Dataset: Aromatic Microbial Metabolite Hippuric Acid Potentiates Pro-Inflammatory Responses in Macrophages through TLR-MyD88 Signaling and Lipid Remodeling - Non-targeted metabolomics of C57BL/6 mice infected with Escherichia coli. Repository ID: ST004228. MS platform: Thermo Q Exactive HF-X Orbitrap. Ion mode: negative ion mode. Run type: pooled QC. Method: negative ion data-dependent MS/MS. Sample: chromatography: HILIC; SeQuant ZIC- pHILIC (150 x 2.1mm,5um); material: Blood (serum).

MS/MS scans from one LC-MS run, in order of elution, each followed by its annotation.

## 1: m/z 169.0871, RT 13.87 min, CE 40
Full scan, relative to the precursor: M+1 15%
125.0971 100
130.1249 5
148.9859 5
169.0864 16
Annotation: Ion C9H13O3-, likely [M-H]- of C9H14O3; structure open.
Peaks:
m/z 125.0971 C8H13O- (CO2 lost)
m/z 169.0864 C9H13O3- precursor

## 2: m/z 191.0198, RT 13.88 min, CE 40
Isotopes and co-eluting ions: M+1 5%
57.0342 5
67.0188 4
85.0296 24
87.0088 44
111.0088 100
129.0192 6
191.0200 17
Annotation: C6H8O7, seen as [M-H]-. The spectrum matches Citric acid, O=C(O)CC(O)(CC(=O)O)C(=O)O (MSI level 2).
Peaks:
m/z 57.0342 C3H5O-
m/z 85.0296 C4H5O2-
m/z 87.0088 C3H3O3-
m/z 111.0088 C5H3O3- (CH4O4 lost)
m/z 129.0192 C5H5O4- (CH2O3 lost)
m/z 191.0200 C6H7O7- precursor

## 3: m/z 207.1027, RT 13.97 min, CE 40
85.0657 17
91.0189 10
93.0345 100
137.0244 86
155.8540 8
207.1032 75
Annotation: Ion C12H15O3-, likely [M-H]- of C12H16O3; structure open.
Peaks:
m/z 85.0657 C5H9O-
m/z 93.0345 C6H5O-
m/z 137.0244 C7H5O3- (C5H10 lost)
m/z 207.1032 C12H15O3- precursor
Chance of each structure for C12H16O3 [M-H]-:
Isoamyl salicylate, CC(C)CCOC(=O)c1ccccc1O: 0.32
Amyl salicylate, CCCCCOC(=O)c1ccccc1O: 0.21
2-methylbutyl 2-hydroxybenzoate, CCC(C)COC(=O)c1ccccc1O: 0.04
not listed: 0.43

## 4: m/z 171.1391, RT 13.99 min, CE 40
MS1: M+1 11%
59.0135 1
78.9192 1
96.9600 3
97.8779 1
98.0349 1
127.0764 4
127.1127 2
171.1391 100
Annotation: Ion C10H19O2-, likely [M-H]- of C10H20O2; structure open.
Peaks:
m/z 59.0135 C2H3O2-
m/z 127.0764 C7H11O2- (C3H8 lost)
m/z 127.1127 C8H15O- (C2H4O lost)
m/z 171.1391 C10H19O2- precursor

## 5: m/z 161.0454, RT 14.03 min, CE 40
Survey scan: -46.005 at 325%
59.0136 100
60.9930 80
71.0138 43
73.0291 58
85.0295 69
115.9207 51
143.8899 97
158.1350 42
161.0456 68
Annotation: Ion formula C6H9O5-; adduct and structure open.
Peaks:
m/z 59.0136 C2H3O2-
m/z 60.9930 CHO3-
m/z 71.0138 C3H3O2- (C3H6O3 lost)
m/z 73.0291 C3H5O2- (C3H4O3 lost)
m/z 85.0295 C4H5O2- (C2H4O3 lost)
m/z 161.0456 C6H9O5- precursor

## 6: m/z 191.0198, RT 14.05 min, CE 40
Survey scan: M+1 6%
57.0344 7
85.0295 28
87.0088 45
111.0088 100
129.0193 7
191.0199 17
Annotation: C6H8O7, seen as [M-H]-. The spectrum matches Citric acid, O=C(O)CC(O)(CC(=O)O)C(=O)O (MSI level 2).
Peaks:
m/z 57.0344 C3H5O-
m/z 85.0295 C4H5O2-
m/z 87.0088 C3H3O3-
m/z 111.0088 C5H3O3- (CH4O4 lost)
m/z 129.0193 C5H5O4- (CH2O3 lost)
m/z 191.0199 C6H7O7- precursor

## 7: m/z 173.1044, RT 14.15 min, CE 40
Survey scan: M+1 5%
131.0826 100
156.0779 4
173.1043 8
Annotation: [M-H]- of C6H14N4O2: Arginine, NC(N)=NCCCC(N)C(=O)O.
Peaks:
m/z 131.0826 C5H11N2O2- (CH2N2 lost)
m/z 173.1043 C6H13N4O2- precursor
Chance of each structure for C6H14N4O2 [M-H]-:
Arginine, NC(N)=NCCCC(N)C(=O)O: 0.92
not listed: 0.08

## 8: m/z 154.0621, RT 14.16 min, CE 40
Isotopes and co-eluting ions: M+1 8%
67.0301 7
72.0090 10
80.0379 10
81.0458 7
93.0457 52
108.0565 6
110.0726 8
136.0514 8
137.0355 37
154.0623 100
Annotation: [M-H]- of histidine (C6H9N3O2); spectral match. NC(Cc1cnc[nH]1)C(=O)O A positional isomer or stereoisomer could give the same spectrum.
Peaks:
m/z 67.0301 C3H3N2- (C3H5NO2 lost)
m/z 72.0090 C2H2NO2- (C4H6N2 lost)
m/z 80.0379 C4H4N2-•
m/z 81.0458 C4H5N2- (piece *Cc1cnc[nH]1)
m/z 93.0457 C5H5N2- (CH3NO2 lost)
m/z 108.0565 C5H6N3- (CH2O2 lost)
m/z 110.0726 C5H8N3- (CO2 lost)
m/z 136.0514 C6H6N3O- (H2O lost)
m/z 137.0355 C6H5N2O2- (NH3 lost)
m/z 154.0623 C6H8N3O2- precursor

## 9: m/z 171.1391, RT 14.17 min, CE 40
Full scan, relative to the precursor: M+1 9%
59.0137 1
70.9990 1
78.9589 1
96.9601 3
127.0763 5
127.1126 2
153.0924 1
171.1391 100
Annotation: Ion C10H19O2-, likely [M-H]- of C10H20O2; structure open.
Peaks:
m/z 59.0137 C2H3O2-
m/z 127.0763 C7H11O2- (C3H8 lost)
m/z 127.1126 C8H15O- (C2H4O lost)
m/z 171.1391 C10H19O2- precursor

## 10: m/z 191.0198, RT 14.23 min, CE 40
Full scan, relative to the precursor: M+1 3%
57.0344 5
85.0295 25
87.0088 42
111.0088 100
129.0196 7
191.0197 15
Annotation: Citric acid, C6H8O7, [M-H]-, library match (level 2). SMILES O=C(O)CC(O)(CC(=O)O)C(=O)O No standard was run, so an isomer is possible.
Peaks:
m/z 57.0344 C3H5O-
m/z 85.0295 C4H5O2-
m/z 87.0088 C3H3O3-
m/z 111.0088 C5H3O3- (CH4O4 lost)
m/z 129.0196 C5H5O4- (CH2O3 lost)
m/z 191.0197 C6H7O7- precursor

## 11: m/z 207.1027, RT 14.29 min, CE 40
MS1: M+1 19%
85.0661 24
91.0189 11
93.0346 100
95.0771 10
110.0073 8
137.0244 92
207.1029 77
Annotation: Ion C12H15O3-, likely [M-H]- of C12H16O3; structure open.
Peaks:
m/z 85.0661 C5H9O-
m/z 93.0346 C6H5O-
m/z 137.0244 C7H5O3- (C5H10 lost)
m/z 207.1029 C12H15O3- precursor
Chance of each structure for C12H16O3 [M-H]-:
Isoamyl salicylate, CC(C)CCOC(=O)c1ccccc1O: 0.32
Amyl salicylate, CCCCCOC(=O)c1ccccc1O: 0.21
2-methylbutyl 2-hydroxybenzoate, CCC(C)COC(=O)c1ccccc1O: 0.04
not listed: 0.43

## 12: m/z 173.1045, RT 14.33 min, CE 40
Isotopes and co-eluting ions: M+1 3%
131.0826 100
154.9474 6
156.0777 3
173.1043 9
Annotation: [M-H]- of C6H14N4O2: Arginine, NC(N)=NCCCC(N)C(=O)O.
Peaks:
m/z 131.0826 C5H11N2O2- (CH2N2 lost)
m/z 173.1043 C6H13N4O2- precursor
Chance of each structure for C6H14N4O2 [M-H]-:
Arginine, NC(N)=NCCCC(N)C(=O)O: 0.92
not listed: 0.08

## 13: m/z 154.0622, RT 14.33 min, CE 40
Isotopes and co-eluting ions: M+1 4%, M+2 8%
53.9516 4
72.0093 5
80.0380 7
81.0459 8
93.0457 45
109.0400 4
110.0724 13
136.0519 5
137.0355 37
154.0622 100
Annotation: Level 2: histidine | C6H9N3O2 | [M-H]- | NC(Cc1cnc[nH]1)C(=O)O.
Peaks:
m/z 72.0093 C2H2NO2- (C4H6N2 lost)
m/z 80.0380 C4H4N2-•
m/z 81.0459 C4H5N2- (piece *Cc1cnc[nH]1)
m/z 93.0457 C5H5N2- (CH3NO2 lost)
m/z 109.0400 C5H5N2O- (CH3NO lost)
m/z 110.0724 C5H8N3- (CO2 lost)
m/z 136.0519 C6H6N3O- (H2O lost)
m/z 137.0355 C6H5N2O2- (NH3 lost)
m/z 154.0622 C6H8N3O2- precursor

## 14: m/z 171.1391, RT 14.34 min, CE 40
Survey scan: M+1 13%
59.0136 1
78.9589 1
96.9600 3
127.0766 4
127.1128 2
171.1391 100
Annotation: Ion C10H19O2-, likely [M-H]- of C10H20O2; structure open.
Peaks:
m/z 59.0136 C2H3O2-
m/z 127.0766 C7H11O2- (C3H8 lost)
m/z 127.1128 C8H15O- (C2H4O lost)
m/z 171.1391 C10H19O2- precursor

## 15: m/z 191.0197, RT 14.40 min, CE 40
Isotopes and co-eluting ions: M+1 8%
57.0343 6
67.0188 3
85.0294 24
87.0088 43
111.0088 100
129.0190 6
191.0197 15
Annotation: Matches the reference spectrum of Citric acid. Formula C6H8O7, ion [M-H]-, structure O=C(O)CC(O)(CC(=O)O)C(=O)O.
Peaks:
m/z 57.0343 C3H5O-
m/z 85.0294 C4H5O2-
m/z 87.0088 C3H3O3-
m/z 111.0088 C5H3O3- (CH4O4 lost)
m/z 129.0190 C5H5O4- (CH2O3 lost)
m/z 191.0197 C6H7O7- precursor

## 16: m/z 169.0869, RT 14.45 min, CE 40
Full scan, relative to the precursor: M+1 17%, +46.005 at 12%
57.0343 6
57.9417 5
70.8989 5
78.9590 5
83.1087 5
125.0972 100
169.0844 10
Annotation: Ion C9H13O3-, likely [M-H]- of C9H14O3; structure open.
Peaks:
m/z 57.0343 C3H5O-
m/z 125.0972 C8H13O- (CO2 lost)

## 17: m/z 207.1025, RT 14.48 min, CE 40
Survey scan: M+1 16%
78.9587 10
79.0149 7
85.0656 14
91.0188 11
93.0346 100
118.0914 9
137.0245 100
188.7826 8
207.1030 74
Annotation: Ion C12H15O3-, likely [M-H]- of C12H16O3; structure open.
Peaks:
m/z 85.0656 C5H9O-
m/z 93.0346 C6H5O-
m/z 137.0245 C7H5O3- (C5H10 lost)
m/z 207.1030 C12H15O3- precursor
Chance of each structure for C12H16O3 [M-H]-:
Isoamyl salicylate, CC(C)CCOC(=O)c1ccccc1O: 0.32
Amyl salicylate, CCCCCOC(=O)c1ccccc1O: 0.21
2-methylbutyl 2-hydroxybenzoate, CCC(C)COC(=O)c1ccccc1O: 0.04
not listed: 0.43

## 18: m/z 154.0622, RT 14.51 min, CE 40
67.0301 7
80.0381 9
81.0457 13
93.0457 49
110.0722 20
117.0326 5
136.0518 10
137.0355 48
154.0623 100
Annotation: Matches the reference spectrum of histidine. Formula C6H9N3O2, ion [M-H]-, structure NC(Cc1cnc[nH]1)C(=O)O.
Peaks:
m/z 80.0381 C4H4N2-•
m/z 81.0457 C4H5N2- (piece *Cc1cnc[nH]1)
m/z 93.0457 C5H5N2- (CH3NO2 lost)
m/z 110.0722 C5H8N3- (CO2 lost)
m/z 136.0518 C6H6N3O- (H2O lost)
m/z 137.0355 C6H5N2O2- (NH3 lost)
m/z 154.0623 C6H8N3O2- precursor

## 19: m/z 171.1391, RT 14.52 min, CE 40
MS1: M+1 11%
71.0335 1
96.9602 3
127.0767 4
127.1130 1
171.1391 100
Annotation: Ion C10H19O2-, likely [M-H]- of C10H20O2; structure open.
Peaks:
m/z 127.0767 C7H11O2- (C3H8 lost)
m/z 127.1130 C8H15O- (C2H4O lost)
m/z 171.1391 C10H19O2- precursor

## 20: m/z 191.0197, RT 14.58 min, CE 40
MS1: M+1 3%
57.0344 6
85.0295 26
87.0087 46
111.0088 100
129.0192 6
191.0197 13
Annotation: Putatively Citric acid (C6H8O7, [M-H]-): O=C(O)CC(O)(CC(=O)O)C(=O)O.
Peaks:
m/z 57.0344 C3H5O-
m/z 85.0295 C4H5O2-
m/z 87.0087 C3H3O3-
m/z 111.0088 C5H3O3- (CH4O4 lost)
m/z 129.0192 C5H5O4- (CH2O3 lost)
m/z 191.0197 C6H7O7- precursor

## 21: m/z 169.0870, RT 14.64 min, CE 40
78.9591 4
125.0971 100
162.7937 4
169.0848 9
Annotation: Ion C9H13O3-, likely [M-H]- of C9H14O3; structure open.
Peaks:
m/z 125.0971 C8H13O- (CO2 lost)

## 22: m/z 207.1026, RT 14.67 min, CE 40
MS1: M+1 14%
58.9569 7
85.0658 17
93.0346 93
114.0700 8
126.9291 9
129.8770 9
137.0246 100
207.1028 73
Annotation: Ion C12H15O3-, likely [M-H]- of C12H16O3; structure open.
Peaks:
m/z 85.0658 C5H9O-
m/z 93.0346 C6H5O-
m/z 137.0246 C7H5O3- (C5H10 lost)
m/z 207.1028 C12H15O3- precursor
Chance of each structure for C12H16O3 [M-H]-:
Isoamyl salicylate, CC(C)CCOC(=O)c1ccccc1O: 0.32
Amyl salicylate, CCCCCOC(=O)c1ccccc1O: 0.21
2-methylbutyl 2-hydroxybenzoate, CCC(C)COC(=O)c1ccccc1O: 0.04
not listed: 0.43

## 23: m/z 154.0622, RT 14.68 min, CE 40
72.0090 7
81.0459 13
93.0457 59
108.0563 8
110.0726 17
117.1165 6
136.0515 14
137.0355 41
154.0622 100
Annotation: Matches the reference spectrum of histidine. Formula C6H9N3O2, ion [M-H]-, structure C(c1cnc[nH]1)C(N)C(=O)O.
Peaks:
m/z 72.0090 C2H2NO2- (C4H6N2 lost)
m/z 81.0459 C4H5N2- (piece *Cc1cnc[nH]1)
m/z 93.0457 C5H5N2- (CH3NO2 lost)
m/z 108.0563 C5H6N3- (CH2O2 lost)
m/z 110.0726 C5H8N3- (CO2 lost)
m/z 136.0515 C6H6N3O- (H2O lost)
m/z 137.0355 C6H5N2O2- (NH3 lost)
m/z 154.0622 C6H8N3O2- precursor

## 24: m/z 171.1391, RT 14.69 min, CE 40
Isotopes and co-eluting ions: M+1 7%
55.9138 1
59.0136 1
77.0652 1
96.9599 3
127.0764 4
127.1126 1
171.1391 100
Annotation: Ion C10H19O2-, likely [M-H]- of C10H20O2; structure open.
Peaks:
m/z 59.0136 C2H3O2-
m/z 127.0764 C7H11O2- (C3H8 lost)
m/z 127.1126 C8H15O- (C2H4O lost)
m/z 171.1391 C10H19O2- precursor

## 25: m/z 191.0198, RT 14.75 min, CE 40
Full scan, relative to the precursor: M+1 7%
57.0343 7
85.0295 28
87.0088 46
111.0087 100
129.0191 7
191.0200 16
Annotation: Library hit: Citric acid; C6H8O7; [M-H]-; O=C(O)CC(O)(CC(=O)O)C(=O)O. Stereochemistry is not determined.
Peaks:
m/z 57.0343 C3H5O-
m/z 85.0295 C4H5O2-
m/z 87.0088 C3H3O3-
m/z 111.0087 C5H3O3- (CH4O4 lost)
m/z 129.0191 C5H5O4- (CH2O3 lost)
m/z 191.0200 C6H7O7- precursor

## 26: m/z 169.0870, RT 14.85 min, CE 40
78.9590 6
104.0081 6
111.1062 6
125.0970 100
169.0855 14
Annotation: Ion C9H13O3-, likely [M-H]- of C9H14O3; structure open.
Peaks:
m/z 125.0970 C8H13O- (CO2 lost)
m/z 169.0855 C9H13O3- precursor

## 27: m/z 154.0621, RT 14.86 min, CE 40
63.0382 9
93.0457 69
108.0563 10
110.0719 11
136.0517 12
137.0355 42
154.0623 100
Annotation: Level 2: histidine | C6H9N3O2 | [M-H]- | NC(Cc1cnc[nH]1)C(=O)O No standard was run, so an isomer is possible.
Peaks:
m/z 93.0457 C5H5N2- (CH3NO2 lost)
m/z 108.0563 C5H6N3- (CH2O2 lost)
m/z 110.0719 C5H8N3- (CO2 lost)
m/z 136.0517 C6H6N3O- (H2O lost)
m/z 137.0355 C6H5N2O2- (NH3 lost)
m/z 154.0623 C6H8N3O2- precursor

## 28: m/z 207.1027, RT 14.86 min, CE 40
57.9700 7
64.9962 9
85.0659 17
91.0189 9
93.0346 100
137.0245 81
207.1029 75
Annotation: Ion C12H15O3-, likely [M-H]- of C12H16O3; structure open.
Peaks:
m/z 85.0659 C5H9O-
m/z 93.0346 C6H5O-
m/z 137.0245 C7H5O3- (C5H10 lost)
m/z 207.1029 C12H15O3- precursor
Chance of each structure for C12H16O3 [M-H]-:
Isoamyl salicylate, CC(C)CCOC(=O)c1ccccc1O: 0.32
Amyl salicylate, CCCCCOC(=O)c1ccccc1O: 0.21
2-methylbutyl 2-hydroxybenzoate, CCC(C)COC(=O)c1ccccc1O: 0.04
not listed: 0.43

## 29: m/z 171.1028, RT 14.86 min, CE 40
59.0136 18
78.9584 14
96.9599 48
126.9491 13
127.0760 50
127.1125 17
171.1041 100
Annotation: Ion formula C9H15O3-; adduct and structure open.
Peaks:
m/z 59.0136 C2H3O2-
m/z 127.0760 C7H11O2- (C2H4O lost)
m/z 127.1125 C8H15O- (CO2 lost)
m/z 171.1041 C9H15O3- precursor

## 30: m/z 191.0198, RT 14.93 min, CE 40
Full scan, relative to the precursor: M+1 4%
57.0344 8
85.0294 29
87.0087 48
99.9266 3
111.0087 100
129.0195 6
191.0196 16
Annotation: C6H8O7, seen as [M-H]-. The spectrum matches Citric acid, O=C(O)CC(O)(CC(=O)O)C(=O)O (MSI level 2). No standard was run, so an isomer is possible.
Peaks:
m/z 57.0344 C3H5O-
m/z 85.0294 C4H5O2-
m/z 87.0087 C3H3O3-
m/z 111.0087 C5H3O3- (CH4O4 lost)
m/z 129.0195 C5H5O4- (CH2O3 lost)
m/z 191.0196 C6H7O7- precursor

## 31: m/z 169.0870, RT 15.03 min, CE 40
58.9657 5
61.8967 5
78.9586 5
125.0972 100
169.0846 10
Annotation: Ion C9H13O3-, likely [M-H]- of C9H14O3; structure open.
Peaks:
m/z 125.0972 C8H13O- (CO2 lost)

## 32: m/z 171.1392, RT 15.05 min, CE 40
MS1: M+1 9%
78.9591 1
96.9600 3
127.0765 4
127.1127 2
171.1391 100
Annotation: Ion C10H19O2-, likely [M-H]- of C10H20O2; structure open.
Peaks:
m/z 127.0765 C7H11O2- (C3H8 lost)
m/z 127.1127 C8H15O- (C2H4O lost)
m/z 171.1391 C10H19O2- precursor

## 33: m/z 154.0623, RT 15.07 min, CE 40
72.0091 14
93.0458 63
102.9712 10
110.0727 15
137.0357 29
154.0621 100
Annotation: Ion formula C6H8N3O2-; adduct and structure open.
Peaks:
m/z 72.0091 C2H2NO2- (C4H6N2 lost)
m/z 93.0458 C5H5N2- (CH3NO2 lost)
m/z 110.0727 C5H8N3- (CO2 lost)
m/z 137.0357 C6H5N2O2- (NH3 lost)
m/z 154.0621 C6H8N3O2- precursor

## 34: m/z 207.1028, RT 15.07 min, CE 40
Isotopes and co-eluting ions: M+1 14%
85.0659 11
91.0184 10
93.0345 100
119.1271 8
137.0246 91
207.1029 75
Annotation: Ion C12H15O3-, likely [M-H]- of C12H16O3; structure open.
Peaks:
m/z 85.0659 C5H9O-
m/z 93.0345 C6H5O-
m/z 137.0246 C7H5O3- (C5H10 lost)
m/z 207.1029 C12H15O3- precursor
Chance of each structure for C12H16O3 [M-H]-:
Isoamyl salicylate, CC(C)CCOC(=O)c1ccccc1O: 0.32
Amyl salicylate, CCCCCOC(=O)c1ccccc1O: 0.21
2-methylbutyl 2-hydroxybenzoate, CCC(C)COC(=O)c1ccccc1O: 0.04
not listed: 0.43

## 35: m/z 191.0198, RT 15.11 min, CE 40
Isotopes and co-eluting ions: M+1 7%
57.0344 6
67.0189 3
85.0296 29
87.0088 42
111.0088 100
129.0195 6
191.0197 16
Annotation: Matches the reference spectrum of Citric acid. Formula C6H8O7, ion [M-H]-, structure O=C(O)CC(O)(CC(=O)O)C(=O)O. No standard was run, so an isomer is possible.
Peaks:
m/z 57.0344 C3H5O-
m/z 85.0296 C4H5O2-
m/z 87.0088 C3H3O3-
m/z 111.0088 C5H3O3- (CH4O4 lost)
m/z 129.0195 C5H5O4- (CH2O3 lost)
m/z 191.0197 C6H7O7- precursor

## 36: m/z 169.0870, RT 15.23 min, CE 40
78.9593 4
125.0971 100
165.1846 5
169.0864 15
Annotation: Ion C9H13O3-, likely [M-H]- of C9H14O3; structure open.
Peaks:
m/z 125.0971 C8H13O- (CO2 lost)
m/z 169.0864 C9H13O3- precursor

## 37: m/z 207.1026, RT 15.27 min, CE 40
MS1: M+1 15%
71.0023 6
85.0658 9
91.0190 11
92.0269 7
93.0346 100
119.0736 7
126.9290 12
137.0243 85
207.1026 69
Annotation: Ion C12H15O3-, likely [M-H]- of C12H16O3; structure open.
Peaks:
m/z 85.0658 C5H9O-
m/z 93.0346 C6H5O-
m/z 137.0243 C7H5O3- (C5H10 lost)
m/z 207.1026 C12H15O3- precursor
Chance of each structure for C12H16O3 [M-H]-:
Isoamyl salicylate, CC(C)CCOC(=O)c1ccccc1O: 0.32
Amyl salicylate, CCCCCOC(=O)c1ccccc1O: 0.21
2-methylbutyl 2-hydroxybenzoate, CCC(C)COC(=O)c1ccccc1O: 0.04
not listed: 0.43

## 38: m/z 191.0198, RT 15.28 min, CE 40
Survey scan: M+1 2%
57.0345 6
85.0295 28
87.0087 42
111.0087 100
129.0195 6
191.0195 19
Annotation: C6H8O7, seen as [M-H]-. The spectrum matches Citric acid, O=C(O)CC(O)(CC(=O)O)C(=O)O (MSI level 2). No standard was run, so an isomer is possible.
Peaks:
m/z 57.0345 C3H5O-
m/z 85.0295 C4H5O2-
m/z 87.0087 C3H3O3-
m/z 111.0087 C5H3O3- (CH4O4 lost)
m/z 129.0195 C5H5O4- (CH2O3 lost)
m/z 191.0195 C6H7O7- precursor
